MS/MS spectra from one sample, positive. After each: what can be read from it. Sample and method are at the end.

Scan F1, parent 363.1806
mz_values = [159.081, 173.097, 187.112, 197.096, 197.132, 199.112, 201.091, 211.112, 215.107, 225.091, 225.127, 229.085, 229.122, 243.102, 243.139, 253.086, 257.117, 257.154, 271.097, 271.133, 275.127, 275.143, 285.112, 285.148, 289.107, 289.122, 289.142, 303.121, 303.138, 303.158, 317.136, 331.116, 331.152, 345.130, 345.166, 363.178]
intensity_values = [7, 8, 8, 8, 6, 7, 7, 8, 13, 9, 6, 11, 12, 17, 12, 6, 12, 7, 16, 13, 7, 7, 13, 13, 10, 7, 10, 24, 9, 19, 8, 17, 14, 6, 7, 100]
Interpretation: No confident match or formula. Eluted at 620 s.

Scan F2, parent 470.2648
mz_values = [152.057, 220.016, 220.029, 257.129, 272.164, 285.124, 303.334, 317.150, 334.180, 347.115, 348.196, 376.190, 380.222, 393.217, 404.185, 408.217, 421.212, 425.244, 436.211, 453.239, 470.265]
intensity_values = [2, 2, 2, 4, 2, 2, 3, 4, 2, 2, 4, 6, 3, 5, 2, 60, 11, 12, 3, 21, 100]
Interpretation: Ion formula C26H36N3O5+; adduct and structure open. Eluted at 624 s.
Peak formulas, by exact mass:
470.265 C26H36N3O5+ (precursor)
453.239 C26H33N2O5+ loss of NH3
425.244 C25H33N2O4+ loss of CH3NO
421.212 C25H29N2O4+ loss of CH7NO
408.217 C25H30NO4+ loss of CH6N2O
393.217 C24H29N2O3+ loss of C2H7NO2
380.222 C24H30NO3+ loss of C2H6N2O2
376.190 C24H26NO3+ loss of C2H10N2O2
348.196 C23H26NO2+
317.150 C17H21N2O4+
257.129 C15H17N2O2+

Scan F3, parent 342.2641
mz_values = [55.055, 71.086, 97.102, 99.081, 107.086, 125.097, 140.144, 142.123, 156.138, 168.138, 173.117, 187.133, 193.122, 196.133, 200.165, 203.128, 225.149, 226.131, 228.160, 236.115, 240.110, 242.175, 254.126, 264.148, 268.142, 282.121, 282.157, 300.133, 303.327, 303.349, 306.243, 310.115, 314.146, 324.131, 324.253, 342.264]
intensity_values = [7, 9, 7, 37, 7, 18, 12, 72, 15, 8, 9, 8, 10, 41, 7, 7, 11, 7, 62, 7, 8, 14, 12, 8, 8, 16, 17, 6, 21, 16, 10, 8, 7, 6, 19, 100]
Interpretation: Tentative composition C19H36NO4+. Eluted at 626 s.
Peak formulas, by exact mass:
342.264 C19H36NO4+ (precursor)
324.253 C19H34NO3+ loss of H2O
306.243 C19H32NO2+ loss of 2 H2O
242.175 C13H24NO3+
228.160 C12H22NO3+
225.149 C13H21O3+
203.128 C10H19O4+
200.165 C11H22NO2+
196.133 C11H18NO2+
187.133 C10H19O3+
173.117 C9H17O3+
168.138 C10H18NO+
156.138 C9H18NO+
142.123 C8H16NO+
140.144 C9H18N+
125.097 C8H13O+
107.086 C8H11+
99.081 C6H11O+
97.102 C7H13+
71.086 C5H11+
55.055 C4H7+

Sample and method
Listed for the study as a whole: Synechococcus, environmental samples
Instrument: Orbitrap QExactive HF
Preparation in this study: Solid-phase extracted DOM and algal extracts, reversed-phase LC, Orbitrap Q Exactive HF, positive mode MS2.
Sample: material: mixture of algal extract and marine DOM
Dataset: DOM Interlab-LCMS 2021 - lab15
Keywords: DOM, Interlab Study
Repository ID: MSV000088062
